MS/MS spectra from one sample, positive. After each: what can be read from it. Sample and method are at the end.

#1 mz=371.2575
strong (>30%): 371.2577 [C24H35O3+ (precursor)]
medium (5-30%): 353.2468 [C24H33O2+] 335.2352 [C24H31O+]
weak (<5%): 354.2478 338.2207 336.2405 265.1928 [C20H25+] 259.1709 255.1735 [C18H23O+] 252.1865 245.1522 [C16H21O2+] 237.1634 [C18H21+] 229.1551 225.1620 [C17H21+] 211.1475 [C16H19+] 199.1469 [C15H19+] 197.1319 [C15H17+] 185.1310 [C14H17+] 183.1163 [C14H15+] 173.1303 [C13H17+] 171.1170 169.1005 [C13H13+] 159.1153 [C12H15+] 157.1010 [C12H13+] 147.1152 [C11H15+] 145.0995 [C11H13+] 143.0851 [C11H11+] 133.1002 [C10H13+]
-> Ion formula C24H35O3+; adduct and structure open. Class: Steroids and steroid derivatives. Possibly formed in the source. It comes off at 4.6 min.

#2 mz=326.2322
strong (>30%): 308.2210 [C18H30NO3+]
medium (5-30%): 326.2306 [C18H32NO4+ (precursor)] 309.2249 291.2102 290.2083 [C18H28NO2+]
weak (<5%): 310.2266 262.2131 249.1879 248.1935 247.1712 229.1567 225.1176 185.1352 163.1097 147.1166 147.0814 145.0998 [C11H13+] 135.1153 135.0773 133.1006 132.0909 131.0865 121.0633 117.0667 95.0855 93.0662 83.0859 83.0482
-> Ion formula C18H32NO4+; adduct and structure open. It comes off at 4.4 min.

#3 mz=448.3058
strong (>30%): 448.3059 [C26H42NO5+ (precursor)]
medium (5-30%): 430.2978 429.2948 373.2728 [C24H37O3+] 355.2624 [C24H35O2+] 337.2483 [C24H33O+] 310.2622 309.2563 [C23H33+] 201.1635 [C15H21+] 199.1483 147.1163 [C11H15+] 145.0999 [C11H13+]
weak (<5%): 446.2926 431.2975 [C26H41NO4+•] 374.2829 371.2621 356.2599 327.2692 319.2358 215.1797 213.1619 [C16H21+] 185.1320 [C14H17+] 173.1316 [C13H17+] 161.1319 [C12H17+] 157.1005 [C12H13+] 149.1307 [C11H17+] 133.1009 [C10H13+] 119.0836 [C9H11+]
-> Ion C26H42NO5+, likely [M+H]+ of C26H41NO5; structure open. Class: Steroids and steroid derivatives. It comes off at 4.5 min.
Chance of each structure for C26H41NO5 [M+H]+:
- CC(CCC(=O)NCC(=O)O)C1CCC2C3CCC4CC(O)CCC4(C)C3CC(=O)C12C (in silico) 15%
- 7-oxo-glycolithocholate, CC(CCC(=O)NCC(=O)O)C1CCC2C3C(=O)CC4CC(O)CCC4(C)C3CCC12C 3%
- not listed 82%

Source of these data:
Species: Homo sapiens
Acquired on: maXis impact HD
Material: stool (fecal swab)
Method: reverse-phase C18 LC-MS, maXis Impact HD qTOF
Extract: 90% ethanol-water
Study: American Gut Phase 1 - Metabolomics
Keywords: human, stool, fecal, metabolome
Repository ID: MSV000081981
